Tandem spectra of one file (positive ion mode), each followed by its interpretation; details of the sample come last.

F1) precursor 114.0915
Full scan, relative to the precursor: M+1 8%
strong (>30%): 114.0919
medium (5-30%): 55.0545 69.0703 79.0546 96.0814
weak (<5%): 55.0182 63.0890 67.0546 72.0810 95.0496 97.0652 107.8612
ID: The ion is C6H12NO+. RT 22.0 min. CE 35.
Peak formulas, by exact mass: m/z 55.0182 C3H3O+ loss of C3H9N; m/z 55.0545 C4H7+ loss of C2H5NO; m/z 67.0546 C5H7+ loss of CH5NO; m/z 69.0703 C5H9+ loss of CH3NO; m/z 72.0810 C4H10N+ loss of C2H2O; m/z 79.0546 C6H7+ loss of H2O + NH3; m/z 96.0814 C6H10N+ loss of H2O; m/z 97.0652 C6H9O+ loss of NH3; m/z 114.0919 precursor

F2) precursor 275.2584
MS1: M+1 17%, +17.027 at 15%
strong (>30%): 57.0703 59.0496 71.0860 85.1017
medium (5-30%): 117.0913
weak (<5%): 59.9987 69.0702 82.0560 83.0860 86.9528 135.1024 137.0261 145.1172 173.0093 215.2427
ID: C16H35O3+; most likely C16H34O3 as [M+H]+. No structure assigned. RT 22.0 min. CE 35.
Peak formulas, by exact mass: m/z 57.0703 C4H9+; m/z 59.0496 C3H7O+; m/z 69.0702 C5H9+; m/z 71.0860 C5H11+; m/z 85.1017 C6H13+; m/z 117.0913 C6H13O2+
Possible structures for C16H34O3 [M+H]+ (probability): 1-(1-decoxypropan-2-yloxy)propan-2-ol, CCCCCCCCCCOCC(C)OCC(C)O 0.11; CC(C)CCCC(C)CCOCC(C)OCC(C)O (in silico) 0.08; not listed 0.81

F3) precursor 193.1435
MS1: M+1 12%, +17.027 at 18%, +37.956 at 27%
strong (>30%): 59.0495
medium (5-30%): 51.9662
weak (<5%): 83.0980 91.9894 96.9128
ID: The ion is C9H21O4+. RT 21.9 min. CE 35.
Peak formulas, by exact mass: m/z 59.0495 C3H7O+

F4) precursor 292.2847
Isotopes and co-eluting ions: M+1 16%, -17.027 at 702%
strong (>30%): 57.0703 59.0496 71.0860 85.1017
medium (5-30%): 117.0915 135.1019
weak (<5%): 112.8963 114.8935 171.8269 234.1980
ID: C16H38NO3+; most likely C16H34O3 as [M+NH4]+. No structure assigned. RT 21.9 min. CE 35.
Peak formulas, by exact mass: m/z 57.0703 C4H9+; m/z 59.0496 C3H7O+; m/z 71.0860 C5H11+; m/z 85.1017 C6H13+; m/z 117.0915 C6H13O2+; m/z 135.1019 C6H15O3+

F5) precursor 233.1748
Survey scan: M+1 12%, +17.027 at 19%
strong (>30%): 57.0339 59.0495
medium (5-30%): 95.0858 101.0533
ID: The ion is C12H25O4+. RT 22.1 min. CE 35.
Peak formulas, by exact mass: m/z 57.0339 C3H5O+; m/z 59.0495 C3H7O+; m/z 95.0858 C7H11+
Possible structures (probability): Tetrapropylene glycol, CC(O)COC(C)COC(C)COC(C)CO as [M+H-H2O]+ 0.04; 3-[3-(3-prop-2-enoxypropoxy)propoxy]propan-1-ol, C=CCOCCCOCCCOCCCO as [M+H]+ 0.04; CC=COC(C)COCC(C)OCC(C)O as [M+H]+ (in silico) 0.03; not listed 0.89

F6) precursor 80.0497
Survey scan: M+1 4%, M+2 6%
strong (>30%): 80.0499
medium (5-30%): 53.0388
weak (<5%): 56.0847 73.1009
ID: The ion is C5H6N+. RT 21.9 min. CE 35.
Peak formulas, by exact mass: m/z 53.0388 C4H5+ loss of HCN; m/z 80.0499 precursor

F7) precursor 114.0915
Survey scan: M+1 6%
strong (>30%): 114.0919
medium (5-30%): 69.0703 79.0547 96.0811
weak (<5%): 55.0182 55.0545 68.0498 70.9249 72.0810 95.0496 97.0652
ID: The ion is C6H12NO+. RT 21.9 min. CE 35.
Peak formulas, by exact mass: m/z 55.0182 C3H3O+ loss of C3H9N; m/z 55.0545 C4H7+ loss of C2H5NO; m/z 68.0498 C4H6N+ loss of C2H6O; m/z 69.0703 C5H9+ loss of CH3NO; m/z 72.0810 C4H10N+ loss of C2H2O; m/z 79.0547 C6H7+ loss of H2O + NH3; m/z 96.0811 C6H10N+ loss of H2O; m/z 97.0652 C6H9O+ loss of NH3; m/z 114.0919 precursor

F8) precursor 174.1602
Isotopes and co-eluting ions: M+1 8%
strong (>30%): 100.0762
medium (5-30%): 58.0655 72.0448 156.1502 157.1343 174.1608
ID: The ion is C8H20N3O+. Class: Carboxylic acids and derivatives. RT 22.0 min. CE 35.
Peak formulas, by exact mass: m/z 58.0655 C3H8N+; m/z 72.0448 C3H6NO+; m/z 100.0762 C5H10NO+ loss of C3H10N2; m/z 156.1502 C8H18N3+ loss of H2O; m/z 157.1343 C8H17N2O+ loss of NH3; m/z 174.1608 precursor

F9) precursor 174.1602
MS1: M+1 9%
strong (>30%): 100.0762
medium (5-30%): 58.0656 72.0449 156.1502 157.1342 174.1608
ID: The ion is C8H20N3O+. RT 21.9 min. CE 35.
Peak formulas, by exact mass: m/z 58.0656 C3H8N+; m/z 72.0449 C3H6NO+; m/z 100.0762 C5H10NO+ loss of C3H10N2; m/z 156.1502 C8H18N3+ loss of H2O; m/z 157.1342 C8H17N2O+ loss of NH3; m/z 174.1608 precursor

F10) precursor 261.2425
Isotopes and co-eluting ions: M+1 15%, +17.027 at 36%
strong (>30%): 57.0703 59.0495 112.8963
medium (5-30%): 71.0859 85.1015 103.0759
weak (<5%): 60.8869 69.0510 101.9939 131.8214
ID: C15H33O3+; most likely C15H32O3 as [M+H]+. No structure assigned. Class: Organooxygen compounds. RT 22.0 min. CE 35.
Peak formulas, by exact mass: m/z 57.0703 C4H9+; m/z 59.0495 C3H7O+; m/z 71.0859 C5H11+; m/z 85.1015 C6H13+; m/z 103.0759 C5H11O2+
Possible structures for C15H32O3 [M+H]+ (probability): 1-[2-(2-methoxyethoxy)ethoxy]decane, CCCCCCCCCCOCCOCCOC 0.45; not listed 0.55

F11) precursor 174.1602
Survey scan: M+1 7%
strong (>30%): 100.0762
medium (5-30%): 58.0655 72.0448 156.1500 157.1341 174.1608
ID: The ion is C8H20N3O+. Class: Carboxylic acids and derivatives. RT 22.1 min. CE 35.
Peak formulas, by exact mass: m/z 58.0655 C3H8N+; m/z 72.0448 C3H6NO+; m/z 100.0762 C5H10NO+ loss of C3H10N2; m/z 156.1500 C8H18N3+ loss of H2O; m/z 157.1341 C8H17N2O+ loss of NH3; m/z 174.1608 precursor

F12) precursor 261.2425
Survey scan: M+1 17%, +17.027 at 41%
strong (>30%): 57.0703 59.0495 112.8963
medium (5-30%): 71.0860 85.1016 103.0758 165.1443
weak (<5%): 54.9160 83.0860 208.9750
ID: C15H33O3+; most likely C15H32O3 as [M+H]+. No structure assigned. Class: Organooxygen compounds. RT 21.9 min. CE 35.
Peak formulas, by exact mass: m/z 57.0703 C4H9+; m/z 59.0495 C3H7O+; m/z 71.0860 C5H11+; m/z 85.1016 C6H13+; m/z 103.0758 C5H11O2+
Possible structures for C15H32O3 [M+H]+ (probability): 1-[2-(2-methoxyethoxy)ethoxy]decane, CCCCCCCCCCOCCOCCOC 0.45; not listed 0.55

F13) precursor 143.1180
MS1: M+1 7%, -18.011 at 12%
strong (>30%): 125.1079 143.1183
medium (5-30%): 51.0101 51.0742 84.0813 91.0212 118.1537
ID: The ion is C7H15N2O+. RT 21.9 min. CE 35.
Peak formulas, by exact mass: m/z 51.0101 C3HN+•; m/z 84.0813 C5H10N+ loss of C2H5NO; m/z 125.1079 C7H13N2+ loss of H2O; m/z 143.1183 precursor
Possible structures for C7H14N2O [M+H]+ (probability): 6-prop-2-enylpiperazin-2-ol, C=CCC1CNCC(O)N1 0.11; not listed 0.89

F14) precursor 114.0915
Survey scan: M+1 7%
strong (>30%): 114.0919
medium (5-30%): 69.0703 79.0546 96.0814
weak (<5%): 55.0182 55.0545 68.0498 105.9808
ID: The ion is C6H12NO+. RT 22.1 min. CE 35.
Peak formulas, by exact mass: m/z 55.0182 C3H3O+ loss of C3H9N; m/z 55.0545 C4H7+ loss of C2H5NO; m/z 68.0498 C4H6N+ loss of C2H6O; m/z 69.0703 C5H9+ loss of CH3NO; m/z 79.0546 C6H7+ loss of H2O + NH3; m/z 96.0814 C6H10N+ loss of H2O; m/z 114.0919 precursor

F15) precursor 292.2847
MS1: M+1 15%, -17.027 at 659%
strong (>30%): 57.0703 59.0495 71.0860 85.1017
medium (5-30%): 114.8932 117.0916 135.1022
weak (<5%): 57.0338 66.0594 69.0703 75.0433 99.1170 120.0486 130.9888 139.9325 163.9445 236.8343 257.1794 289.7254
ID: C16H38NO3+; most likely C16H34O3 as [M+NH4]+. No structure assigned. RT 22.0 min. CE 35.
Peak formulas, by exact mass: m/z 57.0703 C4H9+; m/z 59.0495 C3H7O+; m/z 71.0860 C5H11+; m/z 85.1017 C6H13+; m/z 117.0916 C6H13O2+; m/z 135.1022 C6H15O3+

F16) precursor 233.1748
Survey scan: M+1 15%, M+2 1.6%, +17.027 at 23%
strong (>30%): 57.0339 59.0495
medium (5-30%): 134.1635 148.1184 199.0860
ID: The ion is C12H25O4+. RT 21.9 min. CE 35.
Peak formulas, by exact mass: m/z 57.0339 C3H5O+; m/z 59.0495 C3H7O+
Possible structures (probability): CC=COC(C)COCC(C)OCC(C)O as [M+H]+ (in silico) 0.06; Tetrapropylene glycol, CC(O)COC(C)COC(C)COC(C)CO as [M+H-H2O]+ 0.06; 3-[3-(3-prop-2-enoxypropoxy)propoxy]propan-1-ol, C=CCOCCCOCCCOCCCO as [M+H]+ 0.05; not listed 0.83

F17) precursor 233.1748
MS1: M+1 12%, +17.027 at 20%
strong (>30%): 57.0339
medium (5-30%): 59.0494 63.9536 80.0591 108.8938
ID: The ion is C12H25O4+. RT 22.0 min. CE 35.
Peak formulas, by exact mass: m/z 57.0339 C3H5O+; m/z 59.0494 C3H7O+
Possible structures (probability): CC=COC(C)COCC(C)OCC(C)O as [M+H]+ (in silico) 0.07; Tetrapropylene glycol, CC(O)COC(C)COC(C)COC(C)CO as [M+H-H2O]+ 0.05; not listed 0.88

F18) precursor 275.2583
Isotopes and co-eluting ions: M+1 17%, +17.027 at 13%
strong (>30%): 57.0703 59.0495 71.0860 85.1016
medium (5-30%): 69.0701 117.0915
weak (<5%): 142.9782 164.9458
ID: C16H35O3+; most likely C16H34O3 as [M+H]+. No structure assigned. RT 22.1 min. CE 35.
Peak formulas, by exact mass: m/z 57.0703 C4H9+; m/z 59.0495 C3H7O+; m/z 69.0701 C5H9+; m/z 71.0860 C5H11+; m/z 85.1016 C6H13+; m/z 117.0915 C6H13O2+
Possible structures for C16H34O3 [M+H]+ (probability): 1-(1-decoxypropan-2-yloxy)propan-2-ol, CCCCCCCCCCOCC(C)OCC(C)O 0.11; CC(C)CCCC(C)CCOCC(C)OCC(C)O (in silico) 0.08; not listed 0.81

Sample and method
Organism or sample type: Vibrio cholerae
Acquired on: Thermo Fusion Orbitrap
Study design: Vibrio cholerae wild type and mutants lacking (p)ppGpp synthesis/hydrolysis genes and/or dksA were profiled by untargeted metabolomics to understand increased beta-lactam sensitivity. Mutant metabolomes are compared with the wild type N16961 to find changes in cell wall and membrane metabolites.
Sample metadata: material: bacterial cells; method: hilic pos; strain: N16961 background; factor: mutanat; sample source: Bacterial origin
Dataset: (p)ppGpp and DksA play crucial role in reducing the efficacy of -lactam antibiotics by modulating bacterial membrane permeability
